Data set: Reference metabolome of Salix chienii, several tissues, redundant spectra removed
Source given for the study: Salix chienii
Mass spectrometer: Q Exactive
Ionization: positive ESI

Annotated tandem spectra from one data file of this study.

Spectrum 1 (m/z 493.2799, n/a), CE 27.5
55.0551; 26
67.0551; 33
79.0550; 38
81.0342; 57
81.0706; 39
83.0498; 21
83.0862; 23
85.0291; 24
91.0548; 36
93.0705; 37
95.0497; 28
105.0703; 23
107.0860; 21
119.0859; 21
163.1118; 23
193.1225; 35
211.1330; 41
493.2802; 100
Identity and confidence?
Fragment formulas: 211.1330 C12H19O3+, 93.0705 C7H9+, 91.0548 C7H7+, 81.0706 C6H9+, 81.0342 C5H5O+, 79.0550 C6H7+. Best ion formula, uncertain: C27H41O8+.

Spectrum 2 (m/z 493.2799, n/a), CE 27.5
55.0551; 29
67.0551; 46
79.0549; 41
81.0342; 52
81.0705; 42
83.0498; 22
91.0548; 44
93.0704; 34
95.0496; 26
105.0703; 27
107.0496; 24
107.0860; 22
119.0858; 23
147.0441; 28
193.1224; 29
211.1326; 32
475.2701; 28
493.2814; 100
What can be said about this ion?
Best ion formula, uncertain: C27H41O8+.

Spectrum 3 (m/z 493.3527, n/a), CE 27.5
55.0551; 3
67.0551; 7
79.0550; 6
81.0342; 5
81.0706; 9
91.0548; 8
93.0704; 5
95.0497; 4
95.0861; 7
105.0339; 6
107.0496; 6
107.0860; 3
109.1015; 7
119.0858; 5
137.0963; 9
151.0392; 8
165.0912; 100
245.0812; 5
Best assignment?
Peaks explained: 165.0912 C10H13O2+, 137.0963 C9H13O+, 91.0548 C7H7+, 81.0706 C6H9+. Composition C29H49O6+; not identified further. Likely class: Prenol lipids.

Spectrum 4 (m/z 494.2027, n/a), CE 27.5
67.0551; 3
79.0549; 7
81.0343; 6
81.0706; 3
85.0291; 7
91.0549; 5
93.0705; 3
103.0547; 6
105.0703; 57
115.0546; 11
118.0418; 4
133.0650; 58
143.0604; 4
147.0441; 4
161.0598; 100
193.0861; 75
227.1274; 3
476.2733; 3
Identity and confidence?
C24H32NO10+; most likely C24H28O10 as [M+NH4]+. No structure assigned.
Candidates for C24H28O10 [M+NH4]+, with the chance of each: COc1cc(C=CCOC(=O)c2ccccc2)cc(OC)c1OC1OC(CO)C(O)C(O)C1O (in silico): 19%; not listed: 81%

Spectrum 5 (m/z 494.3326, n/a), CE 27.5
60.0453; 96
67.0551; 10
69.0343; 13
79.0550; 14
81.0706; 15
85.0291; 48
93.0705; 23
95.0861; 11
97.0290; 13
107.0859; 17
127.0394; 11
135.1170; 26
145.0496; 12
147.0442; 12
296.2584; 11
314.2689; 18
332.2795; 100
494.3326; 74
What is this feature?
Main product ions: 332.2795 C18H38NO4+, 314.2689 C18H36NO3+, 135.1170 C10H15+, 93.0705 C7H9+, 85.0291 C4H5O2+, 60.0453 C2H6NO+. C24H48NO9+; most likely C24H47NO9 as [M+H]+. No structure assigned. Likely class: Fatty Acyls.

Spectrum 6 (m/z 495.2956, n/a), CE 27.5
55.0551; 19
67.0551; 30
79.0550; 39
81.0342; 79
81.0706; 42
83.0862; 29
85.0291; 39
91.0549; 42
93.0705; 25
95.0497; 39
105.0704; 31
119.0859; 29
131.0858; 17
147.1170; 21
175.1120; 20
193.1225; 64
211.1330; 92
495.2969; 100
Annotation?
Best ion formula, uncertain: C27H43O8+.

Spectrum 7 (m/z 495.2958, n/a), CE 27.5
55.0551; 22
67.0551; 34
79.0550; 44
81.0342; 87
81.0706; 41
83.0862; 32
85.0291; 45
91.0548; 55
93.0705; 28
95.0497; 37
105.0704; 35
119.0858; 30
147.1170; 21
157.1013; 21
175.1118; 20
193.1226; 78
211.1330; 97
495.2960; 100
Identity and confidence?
Best ion formula, uncertain: C27H43O8+.

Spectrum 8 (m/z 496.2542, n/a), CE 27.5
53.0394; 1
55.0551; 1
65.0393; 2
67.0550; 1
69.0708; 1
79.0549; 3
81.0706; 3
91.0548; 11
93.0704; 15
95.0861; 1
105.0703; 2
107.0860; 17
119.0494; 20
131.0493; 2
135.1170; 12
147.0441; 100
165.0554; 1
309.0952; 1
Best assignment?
C25H38NO9+; most likely C25H34O9 as [M+NH4]+. No structure assigned.

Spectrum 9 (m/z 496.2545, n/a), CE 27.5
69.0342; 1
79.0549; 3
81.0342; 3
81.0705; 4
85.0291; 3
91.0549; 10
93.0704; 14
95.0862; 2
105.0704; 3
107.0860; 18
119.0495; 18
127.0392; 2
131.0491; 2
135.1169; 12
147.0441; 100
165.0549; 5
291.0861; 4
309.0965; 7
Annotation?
Main product ions: 147.0441 C9H7O2+, 119.0495 C8H7O+, 107.0860 C8H11+. C25H38NO9+; most likely C25H34O9 as [M+NH4]+. No structure assigned.

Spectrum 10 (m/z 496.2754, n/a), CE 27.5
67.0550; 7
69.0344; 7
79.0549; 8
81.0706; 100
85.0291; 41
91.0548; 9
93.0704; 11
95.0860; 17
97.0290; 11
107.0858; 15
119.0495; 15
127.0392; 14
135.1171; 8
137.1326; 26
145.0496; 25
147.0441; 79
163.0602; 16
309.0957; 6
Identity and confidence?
C22H42NO11+; most likely C22H38O11 as [M+NH4]+. No structure assigned.
Candidates for C22H38O11 [M+NH4]+, with the chance of each: Jasminoside N, CC(C)=CCCC(C)=CCOC1OC(COC2OC(CO)C(O)C(O)C2O)C(O)C(O)C1O: 12%; C=CC(C)(CCC=C(C)C)OC1OC(CO)C(OC2OC(CO)C(O)C(O)C2O)C(O)C1O: 9%; CC(C)=CCCC(C)=CCOC1OC(CO)C(OC2OC(CO)C(O)C(O)C2O)C(O)C1O: 6%; C=CC(C)(CCC=C(C)C)OC1OC(COC2OC(CO)C(O)C(O)C2O)C(O)C(O)C1O (in silico): 3%; not listed: 70%

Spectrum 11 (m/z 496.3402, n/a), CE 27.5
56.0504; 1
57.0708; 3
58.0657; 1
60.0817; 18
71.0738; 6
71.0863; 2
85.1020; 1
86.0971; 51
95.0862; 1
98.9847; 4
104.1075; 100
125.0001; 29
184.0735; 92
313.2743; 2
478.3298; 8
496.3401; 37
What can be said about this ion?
Main product ions: 184.0735 C5H15NO4P+, 104.1075 C5H14NO+. lysophosphatidylcholine; LPC 16:0; C24H50NO7P; [M+H]+.

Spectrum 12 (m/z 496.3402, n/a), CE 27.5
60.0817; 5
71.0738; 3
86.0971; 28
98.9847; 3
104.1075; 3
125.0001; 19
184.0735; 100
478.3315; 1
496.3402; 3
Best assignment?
[M+H]+ of LPC 16:0, C24H50NO7P (rule-based lipid annotation). Branching and the place of the chain on the backbone are not determined.

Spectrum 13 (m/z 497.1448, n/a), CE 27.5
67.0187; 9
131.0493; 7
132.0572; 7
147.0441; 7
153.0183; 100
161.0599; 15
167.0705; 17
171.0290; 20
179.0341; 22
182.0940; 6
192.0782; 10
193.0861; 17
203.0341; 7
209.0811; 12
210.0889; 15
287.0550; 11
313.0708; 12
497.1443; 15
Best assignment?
C26H25O10+; most likely C26H24O10 as [M+H]+. No structure assigned.
Candidates for C26H24O10 [M+H]+, with the chance of each: COc1cc(C2Oc3cc(C4CC(=O)c5c(O)cc(O)cc5O4)ccc3OC2CO)cc(OC)c1O (in silico): 15%; not listed: 85%

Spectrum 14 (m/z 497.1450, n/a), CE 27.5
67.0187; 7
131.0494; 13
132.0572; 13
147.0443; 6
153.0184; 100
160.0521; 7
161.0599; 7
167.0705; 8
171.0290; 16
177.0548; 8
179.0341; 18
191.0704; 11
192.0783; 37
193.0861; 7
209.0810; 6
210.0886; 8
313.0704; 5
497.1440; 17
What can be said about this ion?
Fragments: 179.0341 C9H7O4+, 153.0184 C7H5O4+. C26H25O10+; most likely C26H24O10 as [M+H]+. No structure assigned.
Candidates for C26H24O10 [M+H]+, with the chance of each: COc1cc(C2Oc3cc(C4CC(=O)c5c(O)cc(O)cc5O4)ccc3OC2CO)cc(OC)c1O (in silico): 15%; not listed: 85%

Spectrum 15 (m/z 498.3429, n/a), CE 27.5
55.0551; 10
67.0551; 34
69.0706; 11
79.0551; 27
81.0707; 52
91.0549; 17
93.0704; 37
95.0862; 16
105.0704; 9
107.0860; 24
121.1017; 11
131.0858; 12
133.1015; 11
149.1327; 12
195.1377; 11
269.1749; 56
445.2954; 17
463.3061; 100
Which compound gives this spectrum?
C27H48NO7+; most likely C27H44O7 as [M+NH4]+. No structure assigned.

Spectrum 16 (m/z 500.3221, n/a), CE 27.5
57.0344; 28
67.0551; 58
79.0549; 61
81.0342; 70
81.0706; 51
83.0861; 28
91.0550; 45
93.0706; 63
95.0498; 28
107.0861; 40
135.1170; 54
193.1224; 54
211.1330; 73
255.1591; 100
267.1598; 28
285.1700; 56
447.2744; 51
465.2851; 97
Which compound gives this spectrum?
C26H46NO8+; most likely C26H42O8 as [M+NH4]+. No structure assigned.

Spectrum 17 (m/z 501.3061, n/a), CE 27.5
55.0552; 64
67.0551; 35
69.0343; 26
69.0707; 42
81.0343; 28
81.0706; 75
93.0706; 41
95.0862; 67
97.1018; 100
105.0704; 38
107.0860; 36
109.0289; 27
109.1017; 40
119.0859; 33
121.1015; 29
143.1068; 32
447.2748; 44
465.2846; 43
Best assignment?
Composition C26H45O9+; not identified further.

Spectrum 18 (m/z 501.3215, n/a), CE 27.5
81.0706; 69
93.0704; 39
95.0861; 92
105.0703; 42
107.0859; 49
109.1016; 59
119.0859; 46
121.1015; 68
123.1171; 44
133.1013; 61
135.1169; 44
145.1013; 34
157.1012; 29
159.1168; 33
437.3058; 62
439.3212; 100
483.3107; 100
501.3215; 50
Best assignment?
Fragments: 483.3107 C30H43O5+, 439.3212 C29H43O3+, 95.0861 C7H11+, 81.0706 C6H9+. Composition C30H45O6+; not identified further.

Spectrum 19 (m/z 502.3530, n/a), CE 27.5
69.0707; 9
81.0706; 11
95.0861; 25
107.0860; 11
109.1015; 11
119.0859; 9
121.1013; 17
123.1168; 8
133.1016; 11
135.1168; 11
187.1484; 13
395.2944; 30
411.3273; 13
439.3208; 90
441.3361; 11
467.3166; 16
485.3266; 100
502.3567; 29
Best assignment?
Assigned ions: 485.3266 C30H45O5+, 439.3208 C29H43O3+, 395.2944 C27H39O2+. C30H48NO5+; most likely C30H44O5 as [M+NH4]+. No structure assigned.

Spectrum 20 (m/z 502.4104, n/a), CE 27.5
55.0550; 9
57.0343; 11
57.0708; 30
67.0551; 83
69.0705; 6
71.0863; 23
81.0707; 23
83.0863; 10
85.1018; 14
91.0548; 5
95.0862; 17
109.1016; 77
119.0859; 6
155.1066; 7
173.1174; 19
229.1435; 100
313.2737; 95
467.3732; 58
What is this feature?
Best ion formula, uncertain: C28H56NO6+.

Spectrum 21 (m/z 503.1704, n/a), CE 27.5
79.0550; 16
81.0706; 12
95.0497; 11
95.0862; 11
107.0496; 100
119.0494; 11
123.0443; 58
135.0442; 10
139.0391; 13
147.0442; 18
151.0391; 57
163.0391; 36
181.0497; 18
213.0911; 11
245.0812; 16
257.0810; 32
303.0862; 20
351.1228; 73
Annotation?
Fragment formulas: 351.1228 C21H19O5+, 257.0810 C15H13O4+, 163.0391 C9H7O3+, 151.0391 C8H7O3+, 123.0443 C7H7O2+, 107.0496 C7H7O+. C29H27O8+; most likely C29H26O8 as [M+H]+. No structure assigned. Likely class: Diarylheptanoids.

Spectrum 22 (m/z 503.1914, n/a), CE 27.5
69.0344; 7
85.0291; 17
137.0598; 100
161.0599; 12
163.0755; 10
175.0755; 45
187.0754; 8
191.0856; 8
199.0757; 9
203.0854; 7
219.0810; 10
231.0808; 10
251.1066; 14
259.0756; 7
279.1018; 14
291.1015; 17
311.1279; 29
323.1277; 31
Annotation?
Composition C26H31O10+; not identified further.

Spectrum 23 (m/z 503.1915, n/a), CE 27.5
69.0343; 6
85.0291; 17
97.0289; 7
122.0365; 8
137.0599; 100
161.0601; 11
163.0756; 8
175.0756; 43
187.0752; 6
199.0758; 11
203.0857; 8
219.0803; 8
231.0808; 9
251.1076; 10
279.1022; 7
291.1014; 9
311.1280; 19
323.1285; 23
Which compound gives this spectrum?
Composition C26H31O10+; not identified further.

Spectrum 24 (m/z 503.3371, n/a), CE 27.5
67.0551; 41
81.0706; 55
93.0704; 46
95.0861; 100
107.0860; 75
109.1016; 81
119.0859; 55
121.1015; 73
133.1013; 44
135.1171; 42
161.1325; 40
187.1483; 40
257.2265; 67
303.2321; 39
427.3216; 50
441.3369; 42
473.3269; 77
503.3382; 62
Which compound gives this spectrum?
Composition C30H47O6+; not identified further.

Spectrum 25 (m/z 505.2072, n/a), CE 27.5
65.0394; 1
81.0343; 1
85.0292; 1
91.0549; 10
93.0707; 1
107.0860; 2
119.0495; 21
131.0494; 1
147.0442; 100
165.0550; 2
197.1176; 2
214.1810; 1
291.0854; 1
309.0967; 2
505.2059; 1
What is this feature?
Best ion formula, uncertain: C26H33O10+.

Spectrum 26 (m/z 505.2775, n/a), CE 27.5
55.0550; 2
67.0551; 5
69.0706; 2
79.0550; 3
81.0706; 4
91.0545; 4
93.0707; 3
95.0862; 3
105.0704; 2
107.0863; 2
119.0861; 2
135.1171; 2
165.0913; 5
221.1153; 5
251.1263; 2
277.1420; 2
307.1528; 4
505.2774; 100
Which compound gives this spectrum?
Assigned ions: 307.1528 C15H24NaO5+, 221.1153 C11H18NaO3+, 165.0913 C10H13O2+, 91.0545 C7H7+, 81.0706 C6H9+, 67.0551 C5H7+. C26H42NaO8+; most likely C26H42O8 as [M+Na]+. No structure assigned.

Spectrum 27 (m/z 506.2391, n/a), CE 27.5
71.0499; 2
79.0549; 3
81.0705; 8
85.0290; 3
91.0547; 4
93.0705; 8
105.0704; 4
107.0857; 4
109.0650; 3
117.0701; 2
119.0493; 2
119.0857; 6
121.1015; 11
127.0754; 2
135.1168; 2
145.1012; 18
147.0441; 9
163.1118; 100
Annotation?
Peaks explained: 163.1118 C11H15O+, 145.1012 C11H13+. C26H36NO9+; most likely C26H32O9 as [M+NH4]+. No structure assigned.

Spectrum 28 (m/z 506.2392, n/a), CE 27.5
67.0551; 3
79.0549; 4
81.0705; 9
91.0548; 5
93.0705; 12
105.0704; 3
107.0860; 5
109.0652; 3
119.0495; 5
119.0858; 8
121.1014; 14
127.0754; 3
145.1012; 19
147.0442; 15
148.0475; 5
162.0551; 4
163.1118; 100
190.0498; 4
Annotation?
C26H36NO9+; most likely C26H32O9 as [M+NH4]+. No structure assigned.

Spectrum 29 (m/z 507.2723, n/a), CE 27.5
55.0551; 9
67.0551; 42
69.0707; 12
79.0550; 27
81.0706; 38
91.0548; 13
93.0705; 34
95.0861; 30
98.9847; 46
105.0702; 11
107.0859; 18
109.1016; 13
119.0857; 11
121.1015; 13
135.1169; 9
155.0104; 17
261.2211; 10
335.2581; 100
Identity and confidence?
Main product ions: 335.2581 C21H35O3+, 98.9847 H4O4P+, 95.0861 C7H11+, 93.0705 C7H9+, 81.0706 C6H9+, 67.0551 C5H7+. Lipid LPG 18:3 (C24H43O9P, [M+H]+); chains and positions are not fixed.
